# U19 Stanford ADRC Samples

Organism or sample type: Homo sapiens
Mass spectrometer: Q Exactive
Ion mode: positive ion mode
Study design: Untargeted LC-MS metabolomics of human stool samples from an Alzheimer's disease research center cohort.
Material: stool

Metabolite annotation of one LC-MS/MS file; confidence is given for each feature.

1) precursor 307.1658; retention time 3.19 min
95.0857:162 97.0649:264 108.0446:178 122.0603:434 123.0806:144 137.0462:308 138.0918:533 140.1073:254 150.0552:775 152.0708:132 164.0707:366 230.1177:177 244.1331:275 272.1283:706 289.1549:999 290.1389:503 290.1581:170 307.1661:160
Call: Composition C16H23N2O4+; not identified further. Estimated probability 0.98.
Fragment ions: 95.0857 C7H11+ | 97.0649 C6H9O+ | 108.0446 C6H6NO+ | 122.0603 C7H8NO+ | 123.0806 C8H11O+ | 138.0918 C8H12NO+ | 140.1073 C8H14NO+ | 150.0552 C8H8NO2+ | 152.0708 C8H10NO2+ | 164.0707 C9H10NO2+ | 230.1177 C14H16NO2+ loss of C2H7NO2 | 244.1331 C15H18NO2+ loss of CH5NO2 | 272.1283 C16H18NO3+ loss of H2O + NH3 | 289.1549 C16H21N2O3+ loss of H2O | 290.1389 C16H20NO4+ loss of NH3 | 307.1661 precursor

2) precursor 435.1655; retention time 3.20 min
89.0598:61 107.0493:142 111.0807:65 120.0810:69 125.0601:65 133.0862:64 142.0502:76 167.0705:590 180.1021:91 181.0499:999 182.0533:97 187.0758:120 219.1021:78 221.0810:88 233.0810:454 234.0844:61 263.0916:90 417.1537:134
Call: C22H27O9+; most likely C22H26O9 as [M+H]+. No structure assigned. Likely class: Furanoid lignans. Estimated probability 0.94.
Possible structures for C22H26O9 [M+H]+ (probability): 49% Ciwujiatone, COc1cc(C(=O)C2COC(c3cc(OC)c(O)c(OC)c3)C2CO)cc(OC)c1O | 51% not listed
Fragment ions: 89.0598 C4H9O2+ | 107.0493 C7H7O+ | 111.0807 C7H11O+ | 125.0601 C7H9O2+ | 133.0862 C6H13O3+ | 167.0705 C9H11O3+ | 181.0499 C9H9O4+ | 187.0758 C12H11O2+ | 219.1021 C13H15O3+ | 221.0810 C12H13O4+ | 233.0810 C13H13O4+ | 263.0916 C14H15O5+ | 417.1537 C22H25O8+ loss of H2O

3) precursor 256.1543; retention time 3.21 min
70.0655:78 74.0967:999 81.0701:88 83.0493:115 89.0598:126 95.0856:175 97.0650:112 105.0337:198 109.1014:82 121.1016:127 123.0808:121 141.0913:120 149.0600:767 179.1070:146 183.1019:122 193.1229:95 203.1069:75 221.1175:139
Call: Composition C13H22NO4+; not identified further. Estimated probability 0.99.
Fragment ions: 81.0701 C6H9+ | 83.0493 C5H7O+ | 89.0598 C4H9O2+ | 95.0856 C7H11+ | 97.0650 C6H9O+ | 105.0337 C7H5O+ | 109.1014 C8H13+ | 121.1016 C9H13+ | 123.0808 C8H11O+ | 141.0913 C8H13O2+ | 179.1070 C11H15O2+ loss of C2H7NO2 | 183.1019 C10H15O3+ loss of C3H7NO | 193.1229 C12H17O2+ loss of CH5NO2 | 203.1069 C13H15O2+ loss of 2 H2O + NH3 | 221.1175 C13H17O3+ loss of H2O + NH3

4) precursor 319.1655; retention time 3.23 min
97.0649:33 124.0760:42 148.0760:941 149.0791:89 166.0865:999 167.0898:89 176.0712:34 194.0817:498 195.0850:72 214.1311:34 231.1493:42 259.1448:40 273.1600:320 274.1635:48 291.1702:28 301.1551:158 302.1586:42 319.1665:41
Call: C17H23N2O4+; most likely C17H22N2O4 as [M+H]+. No structure assigned. Estimated probability 0.95.
Fragment ions: 124.0760 C7H10NO+ | 148.0760 C9H10NO+ | 166.0865 C9H12NO2+ | 194.0817 C10H12NO3+ | 231.1493 C14H19N2O+ loss of C3H4O3 | 273.1600 C16H21N2O2+ loss of CH2O2 | 301.1551 C17H21N2O3+ loss of H2O | 319.1665 precursor

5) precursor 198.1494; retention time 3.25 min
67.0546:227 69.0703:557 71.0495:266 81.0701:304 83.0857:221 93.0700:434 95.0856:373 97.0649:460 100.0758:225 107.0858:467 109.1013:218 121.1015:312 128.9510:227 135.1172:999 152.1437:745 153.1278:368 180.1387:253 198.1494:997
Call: Tentative composition C11H20NO2+. Estimated probability 0.72.
Fragment ions: 67.0546 C5H7+ | 69.0703 C5H9+ | 71.0495 C4H7O+ | 81.0701 C6H9+ | 83.0857 C6H11+ | 93.0700 C7H9+ | 95.0856 C7H11+ | 97.0649 C6H9O+ | 100.0758 C5H10NO+ loss of C6H10O | 107.0858 C8H11+ loss of C3H9NO2 | 109.1013 C8H13+ loss of C3H7NO2 | 121.1015 C9H13+ loss of C2H7NO2 | 135.1172 C10H15+ loss of CH5NO2 | 152.1437 C10H18N+ loss of CH2O2 | 153.1278 C10H17O+ loss of CH3NO | 180.1387 C11H18NO+ loss of H2O | 198.1494 precursor

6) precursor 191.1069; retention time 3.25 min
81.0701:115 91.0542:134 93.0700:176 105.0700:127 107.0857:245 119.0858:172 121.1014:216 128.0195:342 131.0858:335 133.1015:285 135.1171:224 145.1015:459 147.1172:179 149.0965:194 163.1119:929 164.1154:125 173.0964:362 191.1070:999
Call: Composition C12H15O2+; not identified further. Estimated probability 1.00.
Fragment ions: 81.0701 C6H9+ | 91.0542 C7H7+ | 93.0700 C7H9+ loss of C5H6O2 | 105.0700 C8H9+ loss of C4H6O2 | 107.0857 C8H11+ loss of C4H4O2 | 119.0858 C9H11+ loss of C3H4O2 | 121.1014 C9H13+ loss of C3H2O2 | 131.0858 C10H11+ loss of C2H4O2 | 133.1015 C10H13+ loss of C2H2O2 | 135.1171 C10H15+ loss of C2O2 | 145.1015 C11H13+ loss of CH2O2 | 147.1172 C11H15+ loss of CO2 | 149.0965 C10H13O+ loss of C2H2O | 163.1119 C11H15O+ loss of CO | 173.0964 C12H13O+ loss of H2O | 191.1070 precursor

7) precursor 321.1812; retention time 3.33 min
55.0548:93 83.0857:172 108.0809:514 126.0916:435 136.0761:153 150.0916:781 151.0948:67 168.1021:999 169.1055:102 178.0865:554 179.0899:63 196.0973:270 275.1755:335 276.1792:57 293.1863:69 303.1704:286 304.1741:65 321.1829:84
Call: Composition C17H25N2O4+; not identified further. Estimated probability 1.00.
Fragment ions: 55.0548 C4H7+ | 83.0857 C6H11+ | 108.0809 C7H10N+ | 126.0916 C7H12NO+ | 136.0761 C8H10NO+ | 150.0916 C9H12NO+ | 168.1021 C9H14NO2+ | 178.0865 C10H12NO2+ | 196.0973 C10H14NO3+ | 275.1755 C16H23N2O2+ loss of CH2O2 | 293.1863 C16H25N2O3+ loss of CO | 303.1704 C17H23N2O3+ loss of H2O | 321.1829 precursor

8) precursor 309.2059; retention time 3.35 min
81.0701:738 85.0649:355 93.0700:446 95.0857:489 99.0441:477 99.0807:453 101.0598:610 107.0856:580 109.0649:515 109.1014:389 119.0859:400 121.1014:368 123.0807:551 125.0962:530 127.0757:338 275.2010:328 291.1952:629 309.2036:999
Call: Composition C18H29O4+; not identified further. Estimated probability 0.98.
Fragment ions: 81.0701 C6H9+ | 85.0649 C5H9O+ | 93.0700 C7H9+ | 95.0857 C7H11+ | 99.0441 C5H7O2+ | 99.0807 C6H11O+ | 101.0598 C5H9O2+ | 107.0856 C8H11+ | 109.0649 C7H9O+ | 109.1014 C8H13+ | 119.0859 C9H11+ | 121.1014 C9H13+ | 123.0807 C8H11O+ | 125.0962 C8H13O+ | 127.0757 C7H11O2+ | 291.1952 C18H27O3+ loss of H2O | 309.2036 precursor

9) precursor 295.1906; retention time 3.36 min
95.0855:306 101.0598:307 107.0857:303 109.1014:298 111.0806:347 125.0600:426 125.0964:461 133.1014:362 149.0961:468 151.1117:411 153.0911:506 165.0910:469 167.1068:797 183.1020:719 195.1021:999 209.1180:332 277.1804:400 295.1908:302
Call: Composition C17H27O4+; not identified further. Estimated probability 0.99.
Fragment ions: 95.0855 C7H11+ | 101.0598 C5H9O2+ | 107.0857 C8H11+ | 109.1014 C8H13+ | 111.0806 C7H11O+ | 125.0600 C7H9O2+ | 125.0964 C8H13O+ | 133.1014 C10H13+ | 149.0961 C10H13O+ | 151.1117 C10H15O+ | 153.0911 C9H13O2+ | 165.0910 C10H13O2+ | 167.1068 C10H15O2+ | 183.1020 C10H15O3+ | 195.1021 C11H15O3+ | 209.1180 C12H17O3+ loss of C5H10O | 277.1804 C17H25O3+ loss of H2O | 295.1908 precursor

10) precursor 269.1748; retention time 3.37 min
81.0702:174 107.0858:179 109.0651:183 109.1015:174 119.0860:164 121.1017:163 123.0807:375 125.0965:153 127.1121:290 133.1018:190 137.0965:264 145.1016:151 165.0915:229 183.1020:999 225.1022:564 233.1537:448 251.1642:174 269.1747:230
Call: Composition C15H25O4+; not identified further. Estimated probability 1.00.
Fragment ions: 81.0702 C6H9+ | 107.0858 C8H11+ | 109.0651 C7H9O+ | 109.1015 C8H13+ | 119.0860 C9H11+ | 121.1017 C9H13+ | 123.0807 C8H11O+ | 125.0965 C8H13O+ | 127.1121 C8H15O+ | 133.1018 C10H13+ | 137.0965 C9H13O+ | 145.1016 C11H13+ | 165.0915 C10H13O2+ | 183.1020 C10H15O3+ loss of C5H10O | 233.1537 C15H21O2+ loss of 2 H2O | 251.1642 C15H23O3+ loss of H2O | 269.1747 precursor

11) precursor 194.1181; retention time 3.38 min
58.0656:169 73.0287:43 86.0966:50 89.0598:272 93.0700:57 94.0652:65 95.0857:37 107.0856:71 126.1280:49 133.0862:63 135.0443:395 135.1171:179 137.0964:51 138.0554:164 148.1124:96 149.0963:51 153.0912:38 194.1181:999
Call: Composition C11H16NO2+; not identified further. May be an in-source fragment. Estimated probability 1.00.
Fragment ions: 58.0656 C3H8N+ | 73.0287 C3H5O2+ | 86.0966 C5H12N+ | 93.0700 C7H9+ | 94.0652 C6H8N+ | 95.0857 C7H11+ loss of C4H5NO2 | 107.0856 C8H11+ loss of C3H5NO2 | 135.0443 C8H7O2+ loss of C3H9N | 135.1171 C10H15+ loss of CHNO2 | 137.0964 C9H13O+ loss of C2H3NO | 138.0554 C7H8NO2+ loss of C4H8 | 148.1124 C10H14N+ loss of CH2O2 | 149.0963 C10H13O+ loss of CH3NO | 153.0912 C9H13O2+ loss of C2H3N | 194.1181 precursor

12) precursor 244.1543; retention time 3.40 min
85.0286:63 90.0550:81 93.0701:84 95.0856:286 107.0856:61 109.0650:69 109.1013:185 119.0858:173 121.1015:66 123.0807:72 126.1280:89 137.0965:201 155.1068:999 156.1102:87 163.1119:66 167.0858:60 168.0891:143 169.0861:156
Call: Composition C12H22NO4+; not identified further. Estimated probability 0.99.
Fragment ions: 85.0286 C4H5O2+ | 93.0701 C7H9+ | 95.0856 C7H11+ | 107.0856 C8H11+ | 109.0650 C7H9O+ | 109.1013 C8H13+ | 119.0858 C9H11+ | 121.1015 C9H13+ | 123.0807 C8H11O+ | 137.0965 C9H13O+ | 155.1068 C9H15O2+ loss of C3H7NO2 | 163.1119 C11H15O+ loss of CH7NO3 | 169.0861 C9H13O3+ loss of C3H9NO

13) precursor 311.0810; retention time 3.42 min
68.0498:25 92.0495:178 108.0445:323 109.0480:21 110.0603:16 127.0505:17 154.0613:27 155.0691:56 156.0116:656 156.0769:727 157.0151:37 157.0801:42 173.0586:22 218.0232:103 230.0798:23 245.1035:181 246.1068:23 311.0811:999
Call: [M+H]+ of Sulfadimethoxine (C12H14N4O4S); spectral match. COc1cc(NS(=O)(=O)c2ccc(N)cc2)nc(OC)n1 Alternative with the same formula: Sulfadoxine (COc1ncnc(NS(=O)(=O)c2ccc(N)cc2)c1OC). Class: Benzenoids > Benzene and substituted derivatives.
Fragment ions: 92.0495 C6H6N+ | 108.0445 C6H6NO+ | 110.0603 C6H8NO+ | 127.0505 C5H7N2O2+ | 154.0613 C6H8N3O2+ | 156.0116 C6H6NO2S+ | 156.0769 C6H10N3O2+ | 218.0232 C6H8N3O4S+ loss of C6H7N | 245.1035 C12H13N4O2+ loss of H2O2S | 311.0811 precursor

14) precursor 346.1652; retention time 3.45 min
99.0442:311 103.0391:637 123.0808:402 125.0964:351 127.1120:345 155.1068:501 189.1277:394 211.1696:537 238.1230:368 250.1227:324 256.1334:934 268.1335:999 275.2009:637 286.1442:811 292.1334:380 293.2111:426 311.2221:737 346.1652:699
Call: Composition C19H24NO5+; not identified further. Estimated probability 0.99.
Fragment ions: 99.0442 C5H7O2+ | 103.0391 C4H7O3+ | 123.0808 C8H11O+ | 125.0964 C8H13O+ | 127.1120 C8H15O+ | 155.1068 C9H15O2+ | 189.1277 C13H17O+ | 238.1230 C16H16NO+ | 250.1227 C17H16NO+ loss of C2H8O4 | 256.1334 C16H18NO2+ loss of C3H6O3 | 268.1335 C17H18NO2+ loss of C2H6O3 | 286.1442 C17H20NO3+ loss of C2H4O2 | 292.1334 C19H18NO2+ loss of 3 H2O | 346.1652 precursor

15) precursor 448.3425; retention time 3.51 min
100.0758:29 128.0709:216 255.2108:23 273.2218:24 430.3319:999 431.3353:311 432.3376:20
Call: Composition C27H46NO4+; not identified further. Estimated probability 1.00.
Fragment ions: 128.0709 C6H10NO2+ | 430.3319 C27H44NO3+ loss of H2O

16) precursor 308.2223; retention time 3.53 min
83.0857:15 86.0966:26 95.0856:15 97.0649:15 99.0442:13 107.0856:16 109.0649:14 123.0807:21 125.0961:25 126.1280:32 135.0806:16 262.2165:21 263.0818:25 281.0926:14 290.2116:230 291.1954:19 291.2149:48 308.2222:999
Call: Composition C18H30NO3+; not identified further. Estimated probability 1.00.
Fragment ions: 83.0857 C6H11+ | 86.0966 C5H12N+ | 95.0856 C7H11+ | 97.0649 C6H9O+ | 99.0442 C5H7O2+ | 107.0856 C8H11+ | 109.0649 C7H9O+ | 123.0807 C8H11O+ | 125.0961 C8H13O+ | 126.1280 C8H16N+ | 135.0806 C9H11O+ | 262.2165 C17H28NO+ loss of CH2O2 | 290.2116 C18H28NO2+ loss of H2O | 291.1954 C18H27O3+ loss of NH3 | 308.2222 precursor

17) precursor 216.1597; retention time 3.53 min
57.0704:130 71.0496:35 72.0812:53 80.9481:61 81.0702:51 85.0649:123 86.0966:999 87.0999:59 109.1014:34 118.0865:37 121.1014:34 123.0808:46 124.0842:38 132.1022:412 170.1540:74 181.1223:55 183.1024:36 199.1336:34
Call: C11H22NO3+; most likely C11H21NO3 as [M+H]+. No structure assigned. Estimated probability 0.98.
Fragment ions: 57.0704 C4H9+ | 72.0812 C4H10N+ | 81.0702 C6H9+ | 85.0649 C5H9O+ | 86.0966 C5H12N+ | 123.0808 C8H11O+ loss of C3H11NO2 | 132.1022 C6H14NO2+ loss of C5H8O | 170.1540 C10H20NO+ loss of CH2O2 | 181.1223 C11H17O2+ loss of H2O + NH3

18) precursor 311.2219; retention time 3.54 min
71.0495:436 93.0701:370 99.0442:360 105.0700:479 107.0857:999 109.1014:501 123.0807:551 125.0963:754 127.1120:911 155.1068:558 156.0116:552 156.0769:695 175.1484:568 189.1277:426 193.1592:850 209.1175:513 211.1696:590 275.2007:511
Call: Composition C18H31O4+; not identified further. Estimated probability 1.00.
Fragment ions: 71.0495 C4H7O+ | 93.0701 C7H9+ | 99.0442 C5H7O2+ | 105.0700 C8H9+ | 107.0857 C8H11+ | 109.1014 C8H13+ | 123.0807 C8H11O+ | 125.0963 C8H13O+ | 127.1120 C8H15O+ | 155.1068 C9H15O2+ | 175.1484 C13H19+ | 193.1592 C13H21O+ | 209.1175 C12H17O3+ | 211.1696 C13H23O2+ | 275.2007 C18H27O2+ loss of 2 H2O

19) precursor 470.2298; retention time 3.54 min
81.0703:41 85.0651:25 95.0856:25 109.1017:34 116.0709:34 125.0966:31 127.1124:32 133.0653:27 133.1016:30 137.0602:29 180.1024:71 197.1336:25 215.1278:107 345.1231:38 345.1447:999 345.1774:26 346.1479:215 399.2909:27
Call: Unassigned.

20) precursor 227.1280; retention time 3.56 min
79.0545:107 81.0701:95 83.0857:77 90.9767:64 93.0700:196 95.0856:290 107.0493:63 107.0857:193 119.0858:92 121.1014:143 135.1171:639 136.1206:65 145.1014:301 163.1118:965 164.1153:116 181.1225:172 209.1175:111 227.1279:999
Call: Composition C12H19O4+; not identified further. Estimated probability 1.00.
Fragment ions: 79.0545 C6H7+ | 81.0701 C6H9+ | 83.0857 C6H11+ | 93.0700 C7H9+ | 95.0856 C7H11+ | 107.0493 C7H7O+ | 107.0857 C8H11+ | 119.0858 C9H11+ | 121.1014 C9H13+ | 135.1171 C10H15+ loss of C2H4O4 | 145.1014 C11H13+ loss of CH6O4 | 163.1118 C11H15O+ loss of CH2O2 + H2O | 181.1225 C11H17O2+ loss of CH2O2 | 209.1175 C12H17O3+ loss of H2O | 227.1279 precursor
